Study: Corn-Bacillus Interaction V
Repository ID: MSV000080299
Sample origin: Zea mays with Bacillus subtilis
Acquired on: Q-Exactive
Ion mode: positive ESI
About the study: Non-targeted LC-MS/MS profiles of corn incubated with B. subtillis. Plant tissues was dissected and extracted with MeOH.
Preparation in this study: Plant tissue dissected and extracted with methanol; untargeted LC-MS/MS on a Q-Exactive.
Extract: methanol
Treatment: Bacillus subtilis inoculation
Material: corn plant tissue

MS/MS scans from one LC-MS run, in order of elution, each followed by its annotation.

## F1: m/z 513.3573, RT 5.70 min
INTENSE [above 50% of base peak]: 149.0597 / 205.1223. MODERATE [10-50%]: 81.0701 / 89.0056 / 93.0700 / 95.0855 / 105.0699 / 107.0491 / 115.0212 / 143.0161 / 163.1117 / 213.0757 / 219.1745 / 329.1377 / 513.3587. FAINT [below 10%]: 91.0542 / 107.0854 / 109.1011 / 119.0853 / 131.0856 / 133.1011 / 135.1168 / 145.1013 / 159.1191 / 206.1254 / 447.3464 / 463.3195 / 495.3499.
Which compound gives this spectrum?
Composition C32H49O5+; not identified further. (p = 0.98).
Peak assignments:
513.3587 = C32H49O5+ (precursor)
495.3499 = C32H47O4+ (loss of H2O)
463.3195 = C31H43O3+ (loss of CH6O2)
447.3464 = C28H47O4+ (loss of C4H2O)
329.1377 = C19H21O5+ (loss of C13H28)
219.1745 = C15H23O+
213.0757 = C10H13O5+
205.1223 = C13H17O2+
163.1117 = C11H15O+
149.0597 = C9H9O2+
145.1013 = C11H13+
135.1168 = C10H15+
133.1011 = C10H13+
131.0856 = C10H11+
119.0853 = C9H11+
109.1011 = C8H13+
107.0854 = C8H11+
107.0491 = C7H7O+
105.0699 = C8H9+
95.0855 = C7H11+
93.0700 = C7H9+
91.0542 = C7H7+
81.0701 = C6H9+

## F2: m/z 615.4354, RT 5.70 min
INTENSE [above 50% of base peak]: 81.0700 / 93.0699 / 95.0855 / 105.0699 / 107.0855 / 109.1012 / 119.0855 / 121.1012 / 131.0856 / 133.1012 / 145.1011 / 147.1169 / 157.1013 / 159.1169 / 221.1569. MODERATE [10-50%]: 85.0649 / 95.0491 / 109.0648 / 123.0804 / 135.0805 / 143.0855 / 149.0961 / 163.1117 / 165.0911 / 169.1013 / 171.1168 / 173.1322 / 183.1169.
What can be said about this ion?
Composition C41H59O4+; not identified further. Class: Prenol lipids. (p = 0.93).
Peak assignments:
183.1169 = C14H15+
173.1322 = C13H17+
171.1168 = C13H15+
169.1013 = C13H13+
165.0911 = C10H13O2+
163.1117 = C11H15O+
159.1169 = C12H15+
157.1013 = C12H13+
149.0961 = C10H13O+
147.1169 = C11H15+
145.1011 = C11H13+
143.0855 = C11H11+
135.0805 = C9H11O+
133.1012 = C10H13+
131.0856 = C10H11+
123.0804 = C8H11O+
121.1012 = C9H13+
119.0855 = C9H11+
109.1012 = C8H13+
109.0648 = C7H9O+
107.0855 = C8H11+
105.0699 = C8H9+
95.0855 = C7H11+
95.0491 = C6H7O+
93.0699 = C7H9+
85.0649 = C5H9O+
81.0700 = C6H9+

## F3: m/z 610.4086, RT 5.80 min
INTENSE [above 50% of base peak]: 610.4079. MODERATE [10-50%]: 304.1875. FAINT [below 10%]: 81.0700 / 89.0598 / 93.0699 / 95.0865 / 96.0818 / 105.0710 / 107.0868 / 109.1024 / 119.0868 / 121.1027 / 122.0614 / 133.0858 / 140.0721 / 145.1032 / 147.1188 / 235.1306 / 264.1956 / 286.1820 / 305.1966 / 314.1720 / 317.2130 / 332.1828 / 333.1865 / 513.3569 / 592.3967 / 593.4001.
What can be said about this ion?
Composition C35H57NNaO6+; not identified further. Another ion of the same compound would help confirm this. (p = 0.94).
Peak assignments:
610.4079 = C35H57NNaO6+ (precursor)
592.3967 = C35H55NNaO5+ (loss of H2O)
332.1828 = C17H27NNaO4+
317.2130 = C20H29O3+
314.1720 = C17H25NNaO3+
305.1966 = C15H29O6+
304.1875 = C16H27NNaO3+
286.1820 = C18H24NO2+
264.1956 = C16H26NO2+
235.1306 = C12H20NaO3+
96.0818 = C6H10N+
95.0865 = C7H11+
93.0699 = C7H9+
81.0700 = C6H9+
